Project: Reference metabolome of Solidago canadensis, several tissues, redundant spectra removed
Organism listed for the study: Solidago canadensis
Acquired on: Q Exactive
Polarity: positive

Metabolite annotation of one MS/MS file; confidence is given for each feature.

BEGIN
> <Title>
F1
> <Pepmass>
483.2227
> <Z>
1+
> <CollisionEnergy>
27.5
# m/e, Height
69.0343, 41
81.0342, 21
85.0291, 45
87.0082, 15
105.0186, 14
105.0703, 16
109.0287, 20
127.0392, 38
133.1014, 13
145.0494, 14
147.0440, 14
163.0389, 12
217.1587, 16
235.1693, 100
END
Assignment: Ion formula C24H35O10+; adduct and structure open. Class: Prenol lipids.

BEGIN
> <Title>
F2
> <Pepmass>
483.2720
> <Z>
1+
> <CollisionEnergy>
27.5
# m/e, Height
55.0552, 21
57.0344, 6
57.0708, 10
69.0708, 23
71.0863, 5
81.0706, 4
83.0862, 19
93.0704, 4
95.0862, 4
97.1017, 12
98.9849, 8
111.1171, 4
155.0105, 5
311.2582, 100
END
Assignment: Ion C22H44O9P+, likely [M+H]+ of C22H43O9P; structure open. Class: Glycerophospholipids.

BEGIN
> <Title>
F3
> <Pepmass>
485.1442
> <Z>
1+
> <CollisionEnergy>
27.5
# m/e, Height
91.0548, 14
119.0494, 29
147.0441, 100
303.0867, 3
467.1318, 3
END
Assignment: Ion formula C25H25O10+; adduct and structure open.

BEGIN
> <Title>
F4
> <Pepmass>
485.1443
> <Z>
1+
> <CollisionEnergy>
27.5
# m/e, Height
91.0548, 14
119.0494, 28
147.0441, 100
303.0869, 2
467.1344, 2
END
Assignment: Ion formula C25H25O10+; adduct and structure open.

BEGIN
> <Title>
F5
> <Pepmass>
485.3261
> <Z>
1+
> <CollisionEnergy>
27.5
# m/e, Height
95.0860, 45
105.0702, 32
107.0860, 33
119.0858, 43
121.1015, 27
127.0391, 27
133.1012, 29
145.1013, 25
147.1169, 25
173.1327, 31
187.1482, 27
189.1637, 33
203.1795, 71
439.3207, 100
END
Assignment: Level 3: related to the [M+H-H2O]+ ion of Asiatic Acid, CC1CCC2(C(=O)O)CCC3(C)C(=CCC4C5(C)CC(O)C(O)C(C)(CO)C5CCC43C)C2C1C, with +O -H2 (+13.9793 Da). (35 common, 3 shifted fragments) That gives C30H45O5+. Reads as CH2 oxidized to a carbonyl. The link is tentative.

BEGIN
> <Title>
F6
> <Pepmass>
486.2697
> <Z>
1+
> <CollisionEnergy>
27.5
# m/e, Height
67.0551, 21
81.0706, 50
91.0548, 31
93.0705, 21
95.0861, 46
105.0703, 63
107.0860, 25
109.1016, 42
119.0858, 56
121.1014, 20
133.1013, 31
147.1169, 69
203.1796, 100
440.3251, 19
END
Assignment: Ion C24H40NO9+, likely [M+NH4]+ of C24H36O9; structure open. Class: Prenol lipids.

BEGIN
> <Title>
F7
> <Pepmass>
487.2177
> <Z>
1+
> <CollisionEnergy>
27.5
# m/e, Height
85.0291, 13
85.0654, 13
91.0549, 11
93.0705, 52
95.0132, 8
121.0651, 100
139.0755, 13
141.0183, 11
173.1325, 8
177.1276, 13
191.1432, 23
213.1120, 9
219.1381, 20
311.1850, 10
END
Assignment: Ion formula C23H35O11+; adduct and structure open.

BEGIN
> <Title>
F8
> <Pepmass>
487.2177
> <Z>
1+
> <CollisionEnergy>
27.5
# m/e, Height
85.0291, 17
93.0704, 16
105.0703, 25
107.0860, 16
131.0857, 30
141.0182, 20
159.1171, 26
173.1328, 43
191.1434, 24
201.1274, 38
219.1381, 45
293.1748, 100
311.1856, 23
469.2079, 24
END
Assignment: Ion formula C23H35O11+; adduct and structure open.

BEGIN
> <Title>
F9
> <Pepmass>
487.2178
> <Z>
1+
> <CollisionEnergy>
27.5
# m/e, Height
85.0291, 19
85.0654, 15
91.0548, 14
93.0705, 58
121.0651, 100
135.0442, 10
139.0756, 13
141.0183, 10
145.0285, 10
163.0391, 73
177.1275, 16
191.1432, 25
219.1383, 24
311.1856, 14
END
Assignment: Ion formula C23H35O11+; adduct and structure open.

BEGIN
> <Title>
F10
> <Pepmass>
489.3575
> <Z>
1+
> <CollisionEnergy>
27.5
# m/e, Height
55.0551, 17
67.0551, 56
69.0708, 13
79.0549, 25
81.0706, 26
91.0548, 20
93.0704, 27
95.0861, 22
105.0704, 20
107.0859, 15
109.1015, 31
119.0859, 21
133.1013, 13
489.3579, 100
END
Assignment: Ion formula C30H49O5+; adduct and structure open.

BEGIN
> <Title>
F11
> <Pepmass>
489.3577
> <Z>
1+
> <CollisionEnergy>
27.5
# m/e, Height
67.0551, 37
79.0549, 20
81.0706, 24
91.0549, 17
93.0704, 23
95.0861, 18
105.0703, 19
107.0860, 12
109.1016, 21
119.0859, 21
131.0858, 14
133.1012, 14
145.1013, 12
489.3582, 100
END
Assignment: Ion formula C30H49O5+; adduct and structure open.

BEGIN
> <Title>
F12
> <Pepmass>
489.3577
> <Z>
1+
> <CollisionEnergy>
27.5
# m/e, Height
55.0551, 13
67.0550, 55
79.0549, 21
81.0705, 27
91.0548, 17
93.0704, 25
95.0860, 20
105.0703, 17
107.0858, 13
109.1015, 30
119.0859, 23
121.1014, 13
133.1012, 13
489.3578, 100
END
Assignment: Ion formula C30H49O5+; adduct and structure open.

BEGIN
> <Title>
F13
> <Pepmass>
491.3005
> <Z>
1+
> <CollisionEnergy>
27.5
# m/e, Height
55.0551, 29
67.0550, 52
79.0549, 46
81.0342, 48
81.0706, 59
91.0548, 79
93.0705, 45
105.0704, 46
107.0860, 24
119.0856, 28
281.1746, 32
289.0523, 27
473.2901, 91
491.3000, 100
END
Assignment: Ion formula C28H43O7+; adduct and structure open.

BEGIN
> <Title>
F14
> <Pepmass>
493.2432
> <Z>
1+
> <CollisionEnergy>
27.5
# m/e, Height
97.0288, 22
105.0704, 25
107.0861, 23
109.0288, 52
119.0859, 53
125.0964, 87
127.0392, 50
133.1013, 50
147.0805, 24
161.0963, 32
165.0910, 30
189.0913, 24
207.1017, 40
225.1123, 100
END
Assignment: Ion formula probably C26H37O9+.

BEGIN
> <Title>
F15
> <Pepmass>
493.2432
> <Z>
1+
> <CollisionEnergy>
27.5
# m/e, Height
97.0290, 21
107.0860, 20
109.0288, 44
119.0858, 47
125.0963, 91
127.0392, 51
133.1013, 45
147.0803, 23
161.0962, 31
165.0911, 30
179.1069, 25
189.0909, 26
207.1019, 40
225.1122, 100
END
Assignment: Ion formula probably C26H37O9+.

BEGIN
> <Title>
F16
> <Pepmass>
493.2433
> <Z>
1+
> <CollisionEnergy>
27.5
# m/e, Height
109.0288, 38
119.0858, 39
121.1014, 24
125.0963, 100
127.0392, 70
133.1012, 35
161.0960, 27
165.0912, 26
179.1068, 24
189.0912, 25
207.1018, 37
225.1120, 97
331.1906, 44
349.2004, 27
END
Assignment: Ion formula probably C26H37O9+.

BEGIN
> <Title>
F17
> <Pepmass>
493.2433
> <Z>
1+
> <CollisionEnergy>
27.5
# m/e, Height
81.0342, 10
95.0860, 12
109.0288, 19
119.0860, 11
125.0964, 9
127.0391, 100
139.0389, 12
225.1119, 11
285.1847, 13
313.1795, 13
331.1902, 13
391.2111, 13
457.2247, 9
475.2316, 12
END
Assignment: Ion formula C26H37O9+; adduct and structure open.

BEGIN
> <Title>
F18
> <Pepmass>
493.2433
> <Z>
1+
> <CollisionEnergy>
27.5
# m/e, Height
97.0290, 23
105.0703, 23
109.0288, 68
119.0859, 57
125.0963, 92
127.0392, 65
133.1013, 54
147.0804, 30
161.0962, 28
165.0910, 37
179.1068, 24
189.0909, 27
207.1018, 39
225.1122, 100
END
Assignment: Ion formula probably C26H37O9+.

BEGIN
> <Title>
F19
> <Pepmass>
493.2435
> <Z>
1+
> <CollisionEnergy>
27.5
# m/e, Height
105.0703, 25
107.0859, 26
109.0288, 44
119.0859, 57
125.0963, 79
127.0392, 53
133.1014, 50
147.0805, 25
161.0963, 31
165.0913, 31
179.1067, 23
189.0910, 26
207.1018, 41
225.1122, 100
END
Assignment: Ion formula probably C26H37O9+.

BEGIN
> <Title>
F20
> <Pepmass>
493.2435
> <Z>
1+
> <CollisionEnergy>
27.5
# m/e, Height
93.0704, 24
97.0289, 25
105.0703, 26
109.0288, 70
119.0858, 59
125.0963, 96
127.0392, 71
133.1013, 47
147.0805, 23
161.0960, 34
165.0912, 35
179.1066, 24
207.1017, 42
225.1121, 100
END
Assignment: Ion formula probably C26H37O9+.

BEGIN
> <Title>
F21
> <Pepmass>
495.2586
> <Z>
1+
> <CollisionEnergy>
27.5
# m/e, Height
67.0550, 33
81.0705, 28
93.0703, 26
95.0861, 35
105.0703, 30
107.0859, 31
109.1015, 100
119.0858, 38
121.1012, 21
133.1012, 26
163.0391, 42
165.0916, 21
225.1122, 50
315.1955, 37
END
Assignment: Ion formula C26H39O9+; adduct and structure open.

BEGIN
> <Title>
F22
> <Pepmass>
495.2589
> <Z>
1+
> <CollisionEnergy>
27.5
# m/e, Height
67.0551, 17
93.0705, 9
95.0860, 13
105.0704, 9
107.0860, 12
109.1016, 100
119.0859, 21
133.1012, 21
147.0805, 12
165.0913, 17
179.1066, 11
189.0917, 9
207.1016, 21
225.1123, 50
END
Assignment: Ion formula C26H39O9+; adduct and structure open.

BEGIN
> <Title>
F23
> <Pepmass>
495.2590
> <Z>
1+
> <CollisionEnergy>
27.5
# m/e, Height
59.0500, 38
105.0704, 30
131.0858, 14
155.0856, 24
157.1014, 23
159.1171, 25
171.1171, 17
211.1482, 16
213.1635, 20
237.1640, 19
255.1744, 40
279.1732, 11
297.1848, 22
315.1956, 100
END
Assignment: Ion formula C26H39O9+; adduct and structure open.

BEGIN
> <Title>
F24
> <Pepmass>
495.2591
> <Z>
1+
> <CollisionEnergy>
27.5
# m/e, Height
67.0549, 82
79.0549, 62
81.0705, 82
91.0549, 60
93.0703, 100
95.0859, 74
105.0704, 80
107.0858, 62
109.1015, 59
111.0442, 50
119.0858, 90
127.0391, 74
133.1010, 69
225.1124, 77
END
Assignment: Ion C26H39O9+; neutral C26H38O9, RDBE 8; structure open.

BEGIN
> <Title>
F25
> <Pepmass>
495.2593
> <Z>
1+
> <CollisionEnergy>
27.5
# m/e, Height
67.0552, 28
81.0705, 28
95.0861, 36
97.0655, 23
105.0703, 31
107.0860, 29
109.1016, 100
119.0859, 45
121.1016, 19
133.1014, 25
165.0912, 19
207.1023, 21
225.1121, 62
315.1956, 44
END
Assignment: Ion formula C26H39O9+; adduct and structure open.

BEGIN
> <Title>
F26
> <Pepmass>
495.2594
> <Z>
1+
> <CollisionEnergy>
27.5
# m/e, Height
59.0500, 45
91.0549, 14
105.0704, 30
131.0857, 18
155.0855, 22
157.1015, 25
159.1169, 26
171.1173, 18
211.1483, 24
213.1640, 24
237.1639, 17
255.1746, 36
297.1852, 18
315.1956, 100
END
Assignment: Ion formula C26H39O9+; adduct and structure open.

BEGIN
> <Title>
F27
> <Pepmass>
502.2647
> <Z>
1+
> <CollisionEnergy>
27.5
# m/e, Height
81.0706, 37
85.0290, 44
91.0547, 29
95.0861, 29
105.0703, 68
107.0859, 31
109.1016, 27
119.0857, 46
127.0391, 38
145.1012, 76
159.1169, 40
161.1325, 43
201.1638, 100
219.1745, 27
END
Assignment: Ion C24H40NO10+, likely [M+NH4]+ of C24H36O10; structure open.

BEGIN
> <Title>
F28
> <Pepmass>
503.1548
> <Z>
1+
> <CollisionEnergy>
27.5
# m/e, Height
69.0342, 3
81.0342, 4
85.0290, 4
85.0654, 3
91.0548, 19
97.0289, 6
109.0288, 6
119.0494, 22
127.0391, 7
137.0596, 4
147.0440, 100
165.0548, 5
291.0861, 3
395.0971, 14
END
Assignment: Ion formula C25H27O11+; adduct and structure open.

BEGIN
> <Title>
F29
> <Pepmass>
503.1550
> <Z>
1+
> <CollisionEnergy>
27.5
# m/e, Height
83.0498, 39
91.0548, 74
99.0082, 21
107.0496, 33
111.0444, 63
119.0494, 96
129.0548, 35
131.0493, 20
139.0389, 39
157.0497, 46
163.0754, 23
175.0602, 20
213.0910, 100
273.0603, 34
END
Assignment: The ion is best explained as C25H27O11+.

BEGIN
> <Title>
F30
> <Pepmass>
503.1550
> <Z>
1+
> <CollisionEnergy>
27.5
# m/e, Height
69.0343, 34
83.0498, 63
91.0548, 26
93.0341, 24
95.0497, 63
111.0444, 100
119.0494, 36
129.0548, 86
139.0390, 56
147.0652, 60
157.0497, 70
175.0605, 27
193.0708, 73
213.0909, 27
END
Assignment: The ion is best explained as C25H27O11+.

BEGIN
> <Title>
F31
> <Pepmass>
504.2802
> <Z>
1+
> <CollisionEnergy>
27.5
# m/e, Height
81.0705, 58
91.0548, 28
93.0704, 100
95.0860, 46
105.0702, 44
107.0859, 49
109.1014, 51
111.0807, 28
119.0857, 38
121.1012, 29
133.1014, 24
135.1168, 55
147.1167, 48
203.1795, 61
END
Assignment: Ion C24H42NO10+, likely [M+NH4]+ of C24H38O10; structure open. Class: Prenol lipids.

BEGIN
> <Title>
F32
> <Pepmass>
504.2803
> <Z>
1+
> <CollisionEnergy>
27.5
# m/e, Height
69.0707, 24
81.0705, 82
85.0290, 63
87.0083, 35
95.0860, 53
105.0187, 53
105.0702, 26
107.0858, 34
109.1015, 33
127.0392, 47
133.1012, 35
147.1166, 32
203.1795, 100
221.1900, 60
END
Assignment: Ion C24H42NO10+, likely [M+NH4]+ of C24H38O10; structure open.

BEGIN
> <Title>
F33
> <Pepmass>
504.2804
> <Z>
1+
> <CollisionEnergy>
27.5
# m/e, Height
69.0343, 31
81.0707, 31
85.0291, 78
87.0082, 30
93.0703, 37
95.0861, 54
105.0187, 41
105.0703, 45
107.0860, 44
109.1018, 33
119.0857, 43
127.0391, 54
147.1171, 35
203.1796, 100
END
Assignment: Ion C24H42NO10+, likely [M+NH4]+ of C24H38O10; structure open. Class: Prenol lipids.
